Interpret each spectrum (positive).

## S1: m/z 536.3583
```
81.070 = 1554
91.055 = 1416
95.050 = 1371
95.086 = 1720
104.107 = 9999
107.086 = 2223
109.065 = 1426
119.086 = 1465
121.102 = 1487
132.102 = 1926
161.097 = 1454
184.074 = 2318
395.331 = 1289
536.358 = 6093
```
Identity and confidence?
Composition C30H50NO7+; not identified further. Retention 9.8 min.
Assigned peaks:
- 81.070 C6H9+
- 91.055 C7H7+
- 95.050 C6H7O+
- 95.086 C7H11+
- 104.107 C5H14NO+
- 107.086 C8H11+
- 109.065 C7H9O+
- 119.086 C9H11+
- 121.102 C9H13+
- 132.102 C6H14NO2+
- 161.097 C11H13O+
- 184.074 C9H12O4+•
- 395.331 C28H43O+ (C2H7NO6 lost)
- 536.358 precursor

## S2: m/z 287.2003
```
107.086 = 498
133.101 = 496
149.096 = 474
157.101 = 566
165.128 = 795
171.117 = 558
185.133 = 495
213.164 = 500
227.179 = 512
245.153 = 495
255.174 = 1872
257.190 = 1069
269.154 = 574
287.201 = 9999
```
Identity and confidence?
Composition C19H27O2+; not identified further. Retention 9.8 min.
Assigned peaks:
- 107.086 C8H11+ (C11H16O2 lost)
- 149.096 C10H13O+ (C9H14O lost)
- 165.128 C11H17O+ (C8H10O lost)
- 171.117 C13H15+ (C6H12O2 lost)
- 185.133 C14H17+ (C5H10O2 lost)
- 213.164 C16H21+ (C3H6O2 lost)
- 255.174 C18H23O+ (CH4O lost)
- 287.201 precursor

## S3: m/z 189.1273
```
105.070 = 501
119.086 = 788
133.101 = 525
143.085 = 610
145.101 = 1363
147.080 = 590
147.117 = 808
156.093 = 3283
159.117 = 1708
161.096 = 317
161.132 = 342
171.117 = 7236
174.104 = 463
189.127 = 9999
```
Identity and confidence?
Composition C13H17O+; not identified further. Retention 9.8 min.
Assigned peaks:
- 105.070 C8H9+ (C5H8O lost)
- 119.086 C9H11+ (C4H6O lost)
- 143.085 C11H11+ (C2H6O lost)
- 147.080 C10H11O+ (C3H6 lost)
- 147.117 C11H15+ (C2H2O lost)
- 156.093 C12H12+•
- 159.117 C12H15+ (CH2O lost)
- 161.096 C11H13O+ (C2H4 lost)
- 161.132 C12H17+ (CO lost)
- 171.117 C13H15+ (H2O lost)
- 189.127 precursor

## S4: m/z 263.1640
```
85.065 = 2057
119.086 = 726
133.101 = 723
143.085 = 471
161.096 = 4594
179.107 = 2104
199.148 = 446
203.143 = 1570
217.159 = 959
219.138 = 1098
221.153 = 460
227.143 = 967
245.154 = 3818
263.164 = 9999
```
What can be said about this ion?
Composition C16H23O3+; not identified further. Retention 9.8 min.
Assigned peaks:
- 85.065 C5H9O+ (C11H14O2 lost)
- 119.086 C9H11+ (C7H12O3 lost)
- 143.085 C11H11+ (C5H12O3 lost)
- 161.096 C11H13O+ (C5H10O2 lost)
- 179.107 C11H15O2+ (C5H8O lost)
- 199.148 C15H19+ (CH2O2 + H2O lost)
- 203.143 C14H19O+ (C2H4O2 lost)
- 217.159 C15H21O+ (CH2O2 lost)
- 219.138 C14H19O2+ (C2H4O lost)
- 221.153 C14H21O2+ (C2H2O lost)
- 227.143 C16H19O+ (2 H2O lost)
- 245.154 C16H21O2+ (H2O lost)
- 263.164 precursor

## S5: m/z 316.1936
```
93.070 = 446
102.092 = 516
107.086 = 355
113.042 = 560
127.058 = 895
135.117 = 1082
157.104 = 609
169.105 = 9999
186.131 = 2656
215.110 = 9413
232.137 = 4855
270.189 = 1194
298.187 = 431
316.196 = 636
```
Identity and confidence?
Ion C16H30NO3S+, likely [M+H]+ of C16H29NO3S; structure open. Retention 9.9 min.
Assigned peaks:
- 93.070 C7H9+
- 102.092 C5H12NO+
- 113.042 C6H9S+
- 127.058 C7H11S+ (C9H19NO3 lost)
- 135.117 C10H15+ (C6H15NO3S lost)
- 169.105 C10H17S+ (C6H13NO3 lost)
- 186.131 C10H20NS+ (C6H10O3 lost)
- 215.110 C11H19O2S+ (C5H11NO lost)
- 232.137 C11H22NO2S+ (C5H8O lost)
- 270.189 C15H28NOS+ (CH2O2 lost)
- 316.196 precursor

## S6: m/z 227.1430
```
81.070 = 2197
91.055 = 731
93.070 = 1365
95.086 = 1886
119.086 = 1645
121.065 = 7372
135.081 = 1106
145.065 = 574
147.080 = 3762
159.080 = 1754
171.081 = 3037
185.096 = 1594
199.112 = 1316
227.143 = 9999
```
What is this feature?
Composition C16H19O+; not identified further. Retention 9.9 min.
Assigned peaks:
- 81.070 C6H9+ (C10H10O lost)
- 91.055 C7H7+ (C9H12O lost)
- 93.070 C7H9+ (C9H10O lost)
- 95.086 C7H11+ (C9H8O lost)
- 119.086 C9H11+ (C7H8O lost)
- 121.065 C8H9O+ (C8H10 lost)
- 135.081 C9H11O+ (C7H8 lost)
- 145.065 C10H9O+ (C6H10 lost)
- 147.080 C10H11O+ (C6H8 lost)
- 159.080 C11H11O+ (C5H8 lost)
- 171.081 C12H11O+ (C4H8 lost)
- 185.096 C13H13O+ (C3H6 lost)
- 199.112 C14H15O+ (C2H4 lost)
- 227.143 precursor

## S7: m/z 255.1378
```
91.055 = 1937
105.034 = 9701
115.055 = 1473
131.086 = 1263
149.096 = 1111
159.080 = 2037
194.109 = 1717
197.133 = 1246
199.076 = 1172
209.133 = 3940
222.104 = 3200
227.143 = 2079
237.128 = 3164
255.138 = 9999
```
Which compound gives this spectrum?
Composition C17H19O2+; not identified further. Retention 9.9 min.
Assigned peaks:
- 91.055 C7H7+ (C10H12O2 lost)
- 105.034 C7H5O+ (C10H14O lost)
- 115.055 C9H7+ (C8H12O2 lost)
- 131.086 C10H11+ (C7H8O2 lost)
- 149.096 C10H13O+ (C7H6O lost)
- 159.080 C11H11O+ (C6H8O lost)
- 194.109 C15H14+•
- 197.133 C15H17+ (C2H2O2 lost)
- 199.076 C13H11O2+ (C4H8 lost)
- 209.133 C16H17+ (CH2O2 lost)
- 222.104 C16H14O+•
- 227.143 C16H19O+ (CO lost)
- 237.128 C17H17O+ (H2O lost)
- 255.138 precursor

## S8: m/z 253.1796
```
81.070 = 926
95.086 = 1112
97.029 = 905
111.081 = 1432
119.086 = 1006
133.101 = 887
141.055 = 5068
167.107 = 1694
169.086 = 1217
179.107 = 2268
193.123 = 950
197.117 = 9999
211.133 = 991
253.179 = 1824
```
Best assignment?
Ion C15H25O3+, likely [M+H]+ of C15H24O3; structure open. Retention 9.9 min.
Assigned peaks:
- 81.070 C6H9+ (C9H16O3 lost)
- 95.086 C7H11+ (C8H14O3 lost)
- 97.029 C5H5O2+ (C10H20O lost)
- 111.081 C7H11O+ (C8H14O2 lost)
- 119.086 C9H11+ (C6H14O3 lost)
- 141.055 C7H9O3+ (C8H16 lost)
- 167.107 C10H15O2+ (C5H10O lost)
- 169.086 C9H13O3+ (C6H12 lost)
- 179.107 C11H15O2+ (C4H10O lost)
- 193.123 C12H17O2+ (C3H8O lost)
- 197.117 C11H17O3+ (C4H8 lost)
- 211.133 C12H19O3+ (C3H6 lost)
- 253.179 precursor

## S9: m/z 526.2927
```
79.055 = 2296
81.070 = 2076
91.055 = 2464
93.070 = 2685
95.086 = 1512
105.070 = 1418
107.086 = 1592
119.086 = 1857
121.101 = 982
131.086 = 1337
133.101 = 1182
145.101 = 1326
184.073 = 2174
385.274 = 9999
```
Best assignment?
Composition C27H45NO7P+; not identified further. Class: Glycerophospholipids. Retention 9.9 min.
Assigned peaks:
- 79.055 C6H7+
- 81.070 C6H9+
- 91.055 C7H7+
- 93.070 C7H9+
- 95.086 C7H11+
- 105.070 C8H9+
- 107.086 C8H11+
- 119.086 C9H11+
- 121.101 C9H13+
- 131.086 C10H11+
- 184.073 C5H15NO4P+
- 385.274 C25H37O3+ (C2H8NO4P lost)

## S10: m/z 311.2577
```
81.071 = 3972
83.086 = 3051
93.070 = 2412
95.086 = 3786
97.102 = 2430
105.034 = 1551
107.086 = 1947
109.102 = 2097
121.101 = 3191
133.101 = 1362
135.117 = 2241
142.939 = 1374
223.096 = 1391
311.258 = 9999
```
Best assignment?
Composition C19H35O3+; not identified further. Retention 9.9 min.
Assigned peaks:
- 81.071 C6H9+
- 83.086 C6H11+
- 93.070 C7H9+
- 95.086 C7H11+
- 97.102 C7H13+
- 105.034 C7H5O+
- 107.086 C8H11+
- 109.102 C8H13+
- 121.101 C9H13+ (C10H22O3 lost)
- 135.117 C10H15+ (C9H20O3 lost)
- 311.258 precursor

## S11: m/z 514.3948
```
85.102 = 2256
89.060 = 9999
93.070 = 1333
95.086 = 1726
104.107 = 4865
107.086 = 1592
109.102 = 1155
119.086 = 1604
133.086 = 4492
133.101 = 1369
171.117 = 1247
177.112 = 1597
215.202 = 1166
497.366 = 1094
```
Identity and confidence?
Composition C25H56NO9+; not identified further. Class: Organooxygen compounds. Retention 10.0 min.
Assigned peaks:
- 85.102 C6H13+
- 89.060 C4H9O2+
- 93.070 C7H9+
- 95.086 C7H11+
- 107.086 C8H11+
- 109.102 C8H13+
- 119.086 C9H11+
- 171.117 C13H15+
- 177.112 C8H17O4+
- 215.202 C13H27O2+

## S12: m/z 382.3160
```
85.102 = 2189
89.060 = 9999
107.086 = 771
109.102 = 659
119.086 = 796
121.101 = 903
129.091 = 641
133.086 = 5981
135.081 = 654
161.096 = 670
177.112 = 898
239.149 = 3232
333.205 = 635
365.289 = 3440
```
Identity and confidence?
Ion C19H44NO6+, likely [M+NH4]+ of C19H40O6; structure open. Class: Organooxygen compounds. Retention 10.0 min.
Ranked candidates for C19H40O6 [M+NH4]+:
- 3,6,9,12,15-Pentaoxatetracosan-1-ol, CCCCCCCCCOCCOCCOCCOCCOCCO (32%)
- not listed (68%)
Assigned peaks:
- 85.102 C6H13+
- 89.060 C4H9O2+
- 107.086 C8H11+
- 109.102 C8H13+
- 119.086 C9H11+
- 121.101 C9H13+
- 129.091 C7H13O2+
- 135.081 C9H11O+
- 161.096 C11H13O+
- 177.112 C8H17O4+
- 239.149 C10H23O6+ (C9H21N lost)

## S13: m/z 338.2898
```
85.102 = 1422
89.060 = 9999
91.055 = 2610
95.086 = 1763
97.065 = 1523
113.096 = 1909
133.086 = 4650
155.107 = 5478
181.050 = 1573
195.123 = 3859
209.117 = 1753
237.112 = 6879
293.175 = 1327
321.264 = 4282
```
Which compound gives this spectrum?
Ion C17H40NO5+, likely [M+NH4]+ of C17H36O5; structure open. Class: Organooxygen compounds. Retention 10.0 min.
Ranked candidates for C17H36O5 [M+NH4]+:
- 2-[2-[2-(2-nonoxyethoxy)ethoxy]ethoxy]ethanol, CCCCCCCCCOCCOCCOCCOCCO (18%)
- not listed (82%)
Assigned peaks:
- 85.102 C6H13+
- 91.055 C7H7+
- 95.086 C7H11+
- 97.065 C6H9O+
- 113.096 C7H13O+
- 155.107 C9H15O2+ (C8H25NO3 lost)
- 195.123 C8H19O5+ (C9H21N lost)
- 321.264 C17H37O5+ (NH3 lost)

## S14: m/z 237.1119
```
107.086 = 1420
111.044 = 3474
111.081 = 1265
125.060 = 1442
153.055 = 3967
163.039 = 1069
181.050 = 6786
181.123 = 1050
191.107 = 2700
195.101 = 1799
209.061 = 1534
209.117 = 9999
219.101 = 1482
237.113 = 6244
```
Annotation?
Composition C13H17O4+; not identified further. Retention 10.0 min.
Assigned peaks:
- 107.086 C8H11+ (C5H6O4 lost)
- 111.044 C6H7O2+ (C7H10O2 lost)
- 111.081 C7H11O+ (C6H6O3 lost)
- 125.060 C7H9O2+ (C6H8O2 lost)
- 153.055 C8H9O3+ (C5H8O lost)
- 163.039 C9H7O3+ (C4H10O lost)
- 181.050 C9H9O4+ (C4H8 lost)
- 181.123 C11H17O2+ (C2O2 lost)
- 191.107 C12H15O2+ (CH2O2 lost)
- 195.101 C11H15O3+ (C2H2O lost)
- 209.117 C12H17O3+ (CO lost)
- 237.113 precursor

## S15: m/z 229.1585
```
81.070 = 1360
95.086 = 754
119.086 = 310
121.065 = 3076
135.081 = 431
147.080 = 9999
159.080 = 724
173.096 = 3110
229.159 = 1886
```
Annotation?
Composition C16H21O+; not identified further. Retention 10.0 min.
Assigned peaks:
- 81.070 C6H9+ (C10H12O lost)
- 95.086 C7H11+ (C9H10O lost)
- 121.065 C8H9O+ (C8H12 lost)
- 135.081 C9H11O+ (C7H10 lost)
- 147.080 C10H11O+ (C6H10 lost)
- 159.080 C11H11O+ (C5H10 lost)
- 229.159 precursor

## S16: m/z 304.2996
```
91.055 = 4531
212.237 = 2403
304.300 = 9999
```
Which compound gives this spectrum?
[M]+ of C21H38N: Benzododecinium, CCCCCCCCCCCC[N+](C)(C)Cc1ccccc1, or an isomer much like it. Class: Benzene and substituted derivatives. Retention 10.1 min.
Ranked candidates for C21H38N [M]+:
- Benzododecinium, CCCCCCCCCCCC[N+](C)(C)Cc1ccccc1 (97%)
- not listed (3%)
Assigned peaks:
- 91.055 C7H7+
- 212.237 C14H30N+ (C7H8 lost)
- 304.300 precursor

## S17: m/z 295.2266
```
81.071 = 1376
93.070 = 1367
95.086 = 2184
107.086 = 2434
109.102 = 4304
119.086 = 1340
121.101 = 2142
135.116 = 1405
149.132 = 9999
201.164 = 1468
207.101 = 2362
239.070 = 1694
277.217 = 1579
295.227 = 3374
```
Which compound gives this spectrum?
Composition C18H31O3+; not identified further. Retention 10.1 min.
Assigned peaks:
- 81.071 C6H9+
- 93.070 C7H9+
- 95.086 C7H11+
- 107.086 C8H11+ (C10H20O3 lost)
- 109.102 C8H13+ (C10H18O3 lost)
- 119.086 C9H11+ (C9H20O3 lost)
- 121.101 C9H13+ (C9H18O3 lost)
- 135.116 C10H15+ (C8H16O3 lost)
- 149.132 C11H17+ (C7H14O3 lost)
- 201.164 C15H21+ (C3H10O3 lost)
- 277.217 C18H29O2+ (H2O lost)
- 295.227 precursor

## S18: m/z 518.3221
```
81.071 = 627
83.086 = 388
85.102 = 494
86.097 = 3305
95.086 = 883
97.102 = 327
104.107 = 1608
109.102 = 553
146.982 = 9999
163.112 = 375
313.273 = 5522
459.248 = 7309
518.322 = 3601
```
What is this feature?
[M+Na]+ of LPC 16:0, C24H50NO7P. Retention 10.1 min.
Assigned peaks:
- 81.071 C6H9+
- 85.102 C6H13+
- 86.097 C5H12N+
- 95.086 C7H11+
- 104.107 C5H14NO+
- 109.102 C8H13+
- 146.982 C2H5NaO4P+
- 518.322 precursor

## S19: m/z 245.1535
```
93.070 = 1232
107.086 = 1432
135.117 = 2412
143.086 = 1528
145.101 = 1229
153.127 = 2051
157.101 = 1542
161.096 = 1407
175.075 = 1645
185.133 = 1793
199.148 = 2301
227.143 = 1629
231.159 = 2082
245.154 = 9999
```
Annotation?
Composition C16H21O2+; not identified further. Retention 10.1 min.
Assigned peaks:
- 93.070 C7H9+ (C9H12O2 lost)
- 107.086 C8H11+ (C8H10O2 lost)
- 135.117 C10H15+ (C6H6O2 lost)
- 143.086 C11H11+ (C5H10O2 lost)
- 153.127 C10H17O+ (C6H4O lost)
- 161.096 C11H13O+ (C5H8O lost)
- 175.075 C11H11O2+ (C5H10 lost)
- 185.133 C14H17+ (C2H4O2 lost)
- 199.148 C15H19+ (CH2O2 lost)
- 227.143 C16H19O+ (H2O lost)
- 245.154 precursor

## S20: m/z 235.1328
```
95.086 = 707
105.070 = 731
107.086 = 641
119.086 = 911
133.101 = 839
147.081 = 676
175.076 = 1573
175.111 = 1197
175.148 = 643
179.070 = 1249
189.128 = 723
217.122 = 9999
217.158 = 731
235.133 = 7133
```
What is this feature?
Ion C14H19O3+, likely [M+H]+ of C14H18O3; structure open. Retention 10.1 min.
Assigned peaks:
- 95.086 C7H11+ (C7H8O3 lost)
- 105.070 C8H9+ (C6H10O3 lost)
- 107.086 C8H11+ (C6H8O3 lost)
- 119.086 C9H11+ (C5H8O3 lost)
- 147.081 C10H11O+ (C4H8O2 lost)
- 175.076 C11H11O2+ (C3H8O lost)
- 175.111 C12H15O+ (C2H4O2 lost)
- 179.070 C10H11O3+ (C4H8 lost)
- 189.128 C13H17O+ (CH2O2 lost)
- 217.122 C14H17O2+ (H2O lost)
- 235.133 precursor

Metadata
Source given for the study: environmental samples
MS platform: Q Exactive
Study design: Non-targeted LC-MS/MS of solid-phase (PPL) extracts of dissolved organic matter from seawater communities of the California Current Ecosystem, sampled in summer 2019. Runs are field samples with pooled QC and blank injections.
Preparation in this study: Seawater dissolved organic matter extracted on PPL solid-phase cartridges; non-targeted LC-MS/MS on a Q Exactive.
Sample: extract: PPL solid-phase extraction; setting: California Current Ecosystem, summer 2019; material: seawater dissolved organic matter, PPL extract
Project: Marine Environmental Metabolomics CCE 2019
